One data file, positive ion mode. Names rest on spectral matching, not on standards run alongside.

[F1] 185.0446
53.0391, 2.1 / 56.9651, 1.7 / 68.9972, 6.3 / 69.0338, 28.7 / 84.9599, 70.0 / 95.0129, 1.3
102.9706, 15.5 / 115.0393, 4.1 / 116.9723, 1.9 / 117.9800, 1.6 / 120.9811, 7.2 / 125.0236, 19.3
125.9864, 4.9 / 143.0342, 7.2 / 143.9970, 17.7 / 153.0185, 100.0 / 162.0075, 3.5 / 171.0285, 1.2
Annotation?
Fragment formulas: 153.0185 C7H5O4+, 143.0342 C6H7O4+, 125.0236 C6H5O3+, 69.0338 C4H5O+. C8H9O5+; most likely C8H8O5 as [M+H]+. No structure assigned. (p = 0.98). It comes off at 431 s.

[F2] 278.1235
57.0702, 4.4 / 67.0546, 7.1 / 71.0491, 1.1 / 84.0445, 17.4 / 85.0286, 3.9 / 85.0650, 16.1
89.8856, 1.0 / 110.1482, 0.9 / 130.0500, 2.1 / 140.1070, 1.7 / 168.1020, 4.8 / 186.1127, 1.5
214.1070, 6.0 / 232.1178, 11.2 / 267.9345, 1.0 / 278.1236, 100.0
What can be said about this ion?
C11H20NO7+; most likely C11H19NO7 as [M+H]+. No structure assigned. (p = 0.99). It comes off at 91 s.

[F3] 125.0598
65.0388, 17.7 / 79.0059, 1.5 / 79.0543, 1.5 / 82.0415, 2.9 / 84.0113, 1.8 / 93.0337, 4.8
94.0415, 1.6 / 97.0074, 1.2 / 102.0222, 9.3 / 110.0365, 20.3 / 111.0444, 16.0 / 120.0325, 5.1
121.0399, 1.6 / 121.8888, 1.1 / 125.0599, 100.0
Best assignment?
C7H9O2+; most likely C7H8O2 as [M+H]+. No structure assigned. (p = 0.96). It comes off at 268 s.
Structure candidates for C7H8O2 [M+H]+, most likely first: 4-Methoxyphenol, COc1ccc(O)cc1: 0.19; 3-methoxyphenol, COc1cccc(O)c1: 0.19; 4-methoxycyclohexa-1,2,4-trien-1-ol, COC1=CCC(O)=C=C1: 0.03; something else: 0.59

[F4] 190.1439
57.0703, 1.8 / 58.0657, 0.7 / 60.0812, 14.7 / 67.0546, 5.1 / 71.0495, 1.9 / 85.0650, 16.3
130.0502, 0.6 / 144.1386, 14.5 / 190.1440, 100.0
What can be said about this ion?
Peaks explained: 85.0650 C5H9O+, 60.0812 C3H10N+. C9H20NO3+; most likely C9H19NO3 as [M+H]+. No structure assigned. (p = 0.72). It comes off at 89 s.
Structure candidates for C9H19NO3 [M+H]+, most likely first: 2-hydroxy-6-(trimethylazaniumyl)hexanoate, C[N+](C)(C)CCCCC(O)C(=O)[O-]: 0.23; something else: 0.77

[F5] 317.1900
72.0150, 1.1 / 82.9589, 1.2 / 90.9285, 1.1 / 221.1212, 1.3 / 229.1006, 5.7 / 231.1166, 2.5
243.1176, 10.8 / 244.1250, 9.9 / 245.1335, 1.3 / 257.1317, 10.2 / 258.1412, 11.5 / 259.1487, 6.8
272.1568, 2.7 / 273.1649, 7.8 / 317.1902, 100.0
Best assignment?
Composition C23H25O+; not identified further. (p = 0.95). It comes off at 1051 s.

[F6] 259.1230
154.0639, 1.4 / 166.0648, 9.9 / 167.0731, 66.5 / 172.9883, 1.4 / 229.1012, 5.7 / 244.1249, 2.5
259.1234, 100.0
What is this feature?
C18H15N2+; most likely C18H14N2 as [M+H]+. No structure assigned. (p = 0.98). It comes off at 1094 s.
Structure candidates for C18H14N2 [M+H]+, most likely first: N-phenylcarbazol-9-amine, c1ccc(Nn2c3ccccc3c3ccccc32)cc1: 0.39; something else: 0.61

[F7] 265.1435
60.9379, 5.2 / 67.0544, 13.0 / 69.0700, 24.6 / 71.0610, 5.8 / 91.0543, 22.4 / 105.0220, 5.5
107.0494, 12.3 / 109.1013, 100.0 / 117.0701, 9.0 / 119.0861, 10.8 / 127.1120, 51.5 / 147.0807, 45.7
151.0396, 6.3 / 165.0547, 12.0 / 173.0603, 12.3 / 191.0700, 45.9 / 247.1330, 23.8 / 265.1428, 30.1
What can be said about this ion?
C15H21O4+; most likely C15H20O4 as [M+H]+. No structure assigned. Likely class: Benzene and substituted derivatives. (p = 0.94). It comes off at 945 s.
Structure candidates for C15H20O4 [M+H]+, most likely first: 7,10-epoxysydonic acid, CC(C)C1CCC(C)(c2ccc(C(=O)O)cc2O)O1: 0.25; Sydowic acid, (+)-, CC1(C)CCCC(C)(c2ccc(C(=O)O)cc2O)O1: 0.16; 7,12-epoxysydonic acid, CC1CCCC(C)(c2ccc(C(=O)O)cc2O)OC1: 0.14; 3-hydroxy-4-(3,6,6-trimethyloxan-3-yl)benzoic acid, CC1(C)CCC(C)(c2ccc(C(=O)O)cc2O)CO1: 0.14; 4-(2,2,5,5-tetramethyloxolan-3-yl)oxybenzoic acid, CC1(C)CC(Oc2ccc(C(=O)O)cc2)C(C)(C)O1: 0.07; something else: 0.24

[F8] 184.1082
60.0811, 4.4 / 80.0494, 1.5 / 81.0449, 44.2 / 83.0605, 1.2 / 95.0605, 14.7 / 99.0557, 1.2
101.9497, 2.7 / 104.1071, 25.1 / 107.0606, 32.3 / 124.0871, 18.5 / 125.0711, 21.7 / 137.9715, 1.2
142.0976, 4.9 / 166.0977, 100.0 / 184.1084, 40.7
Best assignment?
C8H14N3O2+; most likely C8H13N3O2 as [M+H]+. No structure assigned. (p = 0.98). It comes off at 88 s.
Structure candidates for C8H13N3O2 [M+H]+, most likely first: N-[(2S)-1-hydroxy-3-(1H-imidazol-5-yl)propan-2-yl]acetamide, CC(=O)NC(CO)Cc1c[nH]cn1 (in silico): 0.21; something else: 0.79

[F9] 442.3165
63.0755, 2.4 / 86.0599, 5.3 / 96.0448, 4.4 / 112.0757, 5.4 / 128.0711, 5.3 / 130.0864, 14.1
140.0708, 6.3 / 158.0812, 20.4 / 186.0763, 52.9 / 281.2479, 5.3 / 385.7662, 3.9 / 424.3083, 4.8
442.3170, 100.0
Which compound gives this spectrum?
Peaks explained: 186.0763 C8H12NO4+, 158.0812 C7H12NO3+, 140.0708 C7H10NO2+, 130.0864 C6H12NO2+. C24H44NO6+; most likely C24H43NO6 as [M+H]+. No structure assigned. (p = 0.70). It comes off at 1120 s.

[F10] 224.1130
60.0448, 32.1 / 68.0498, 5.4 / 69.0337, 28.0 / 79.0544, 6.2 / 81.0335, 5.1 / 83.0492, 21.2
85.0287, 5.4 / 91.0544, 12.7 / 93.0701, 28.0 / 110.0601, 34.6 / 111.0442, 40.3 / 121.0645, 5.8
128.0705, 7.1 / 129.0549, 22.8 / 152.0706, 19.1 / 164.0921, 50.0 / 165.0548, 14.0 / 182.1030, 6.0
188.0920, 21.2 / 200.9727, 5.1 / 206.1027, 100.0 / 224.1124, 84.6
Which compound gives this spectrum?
C8H18NO6+; most likely C8H17NO6 as [M+H]+. No structure assigned. (p = 0.94). It comes off at 92 s.
Structure candidates for C8H17NO6 [M+H]+, most likely first: N-(1,3,4,5,6-pentahydroxyhexan-2-yl)acetamide, CC(=O)NC(CO)C(O)C(O)C(O)CO: 0.45; N-[(2S,3R,4R,5R)-2,3,4,5,6-pentahydroxyhexyl]acetamide, CC(=O)NCC(O)C(O)C(O)C(O)CO: 0.10; CC(=O)NC(CO)C(O)C(CO)OCO: 0.04; something else: 0.41

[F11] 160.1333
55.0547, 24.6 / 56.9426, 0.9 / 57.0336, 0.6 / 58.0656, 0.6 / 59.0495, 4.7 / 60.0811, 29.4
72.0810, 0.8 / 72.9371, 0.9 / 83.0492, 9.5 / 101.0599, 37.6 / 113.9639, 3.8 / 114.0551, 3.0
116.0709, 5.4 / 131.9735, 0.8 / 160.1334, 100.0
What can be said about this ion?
Fragments: 116.0709 C5H10NO2+, 101.0599 C5H9O2+, 83.0492 C5H7O+, 60.0811 C3H10N+, 59.0495 C3H7O+, 55.0547 C4H7+. Composition C8H18NO2+; not identified further. (p = 1.00). It comes off at 90 s.

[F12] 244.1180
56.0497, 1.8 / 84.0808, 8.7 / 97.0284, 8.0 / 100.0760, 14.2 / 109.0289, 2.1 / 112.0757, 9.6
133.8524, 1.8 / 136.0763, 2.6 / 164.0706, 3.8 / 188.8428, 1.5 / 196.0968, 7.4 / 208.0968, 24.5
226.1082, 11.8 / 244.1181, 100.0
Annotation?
Composition C11H18NO5+; not identified further. Likely class: Organooxygen compounds. (p = 0.99). It comes off at 295 s.
Structure candidates for C11H19NO6 [M+H-H2O]+, most likely first: O=C1CCCCN1CC1(O)OC(CO)C(O)C1O (in silico): 0.09; O=C1CCCCN1CC1(O)OCC(O)C(O)C1O (in silico): 0.04; something else: 0.87

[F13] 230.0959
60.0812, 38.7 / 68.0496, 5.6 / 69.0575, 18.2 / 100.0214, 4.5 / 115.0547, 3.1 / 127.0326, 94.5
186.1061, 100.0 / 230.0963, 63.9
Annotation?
[M+H]+ of Ergothioneine (C9H15N3O2S); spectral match. C[N+](C)(C)C(Cc1c[nH]c(=S)[nH]1)C(=O)[O-]. It comes off at 92 s.

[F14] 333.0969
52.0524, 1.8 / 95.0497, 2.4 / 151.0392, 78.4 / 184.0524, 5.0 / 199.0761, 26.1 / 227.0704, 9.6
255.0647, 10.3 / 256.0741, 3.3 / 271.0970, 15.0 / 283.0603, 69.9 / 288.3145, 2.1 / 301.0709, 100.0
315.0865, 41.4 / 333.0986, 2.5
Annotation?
C17H17O7+; most likely C17H16O7 as [M+H]+. No structure assigned. (p = 0.91). It comes off at 985 s.

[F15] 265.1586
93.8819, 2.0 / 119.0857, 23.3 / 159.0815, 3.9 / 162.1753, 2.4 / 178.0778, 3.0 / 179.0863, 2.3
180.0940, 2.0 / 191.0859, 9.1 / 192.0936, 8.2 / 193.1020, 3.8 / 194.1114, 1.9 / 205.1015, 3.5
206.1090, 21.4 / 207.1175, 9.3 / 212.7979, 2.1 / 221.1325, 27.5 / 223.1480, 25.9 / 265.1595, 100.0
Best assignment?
Composition C19H21O+; not identified further. (p = 0.99). It comes off at 1103 s.

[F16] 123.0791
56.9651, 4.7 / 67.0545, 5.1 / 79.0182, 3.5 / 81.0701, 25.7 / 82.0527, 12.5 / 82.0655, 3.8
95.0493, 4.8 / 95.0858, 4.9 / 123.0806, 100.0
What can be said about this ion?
Composition C8H11O+; not identified further. (p = 0.91). It comes off at 1109 s.

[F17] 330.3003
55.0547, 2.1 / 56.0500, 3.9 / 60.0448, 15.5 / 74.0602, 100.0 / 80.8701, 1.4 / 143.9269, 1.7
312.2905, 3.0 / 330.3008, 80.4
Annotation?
Composition C19H40NO3+; not identified further. (p = 1.00). It comes off at 1022 s.

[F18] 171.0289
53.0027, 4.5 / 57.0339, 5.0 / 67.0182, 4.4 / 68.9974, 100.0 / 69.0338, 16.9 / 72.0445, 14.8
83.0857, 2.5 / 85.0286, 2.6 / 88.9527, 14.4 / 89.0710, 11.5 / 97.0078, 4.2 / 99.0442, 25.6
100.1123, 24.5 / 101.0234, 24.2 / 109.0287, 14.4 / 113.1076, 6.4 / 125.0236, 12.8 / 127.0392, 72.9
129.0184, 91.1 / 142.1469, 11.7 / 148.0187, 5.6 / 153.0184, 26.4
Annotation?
Composition C7H7O5+; not identified further. (p = 1.00). It comes off at 430 s.

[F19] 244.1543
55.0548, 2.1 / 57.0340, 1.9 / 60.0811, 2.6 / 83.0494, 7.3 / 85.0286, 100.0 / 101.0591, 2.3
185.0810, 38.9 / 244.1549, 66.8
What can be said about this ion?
Assigned ions: 185.0810 C9H13O4+, 101.0591 C5H9O2+, 85.0286 C4H5O2+, 83.0494 C5H7O+, 60.0811 C3H10N+, 55.0548 C4H7+. CAR 5:1, C12H22NO4, [M]+ (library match). It comes off at 367 s.

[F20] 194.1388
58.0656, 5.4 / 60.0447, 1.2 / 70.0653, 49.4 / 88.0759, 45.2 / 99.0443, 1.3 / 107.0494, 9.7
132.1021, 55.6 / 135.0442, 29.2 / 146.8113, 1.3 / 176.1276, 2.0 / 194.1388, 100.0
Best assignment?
Assigned ions: 132.1021 C6H14NO2+, 88.0759 C4H10NO+, 70.0653 C4H8N+. Composition C8H20NO4+; not identified further. (p = 1.00). It comes off at 91 s.

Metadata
Sample origin: Camellia sinensis
Mass spectrometer: Thermo Q-Exactive Focus
Study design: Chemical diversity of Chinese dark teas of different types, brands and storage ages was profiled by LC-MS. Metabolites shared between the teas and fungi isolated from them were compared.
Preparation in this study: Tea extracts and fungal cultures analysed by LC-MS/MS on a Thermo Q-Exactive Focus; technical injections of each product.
Material: dark tea leaves
Dataset: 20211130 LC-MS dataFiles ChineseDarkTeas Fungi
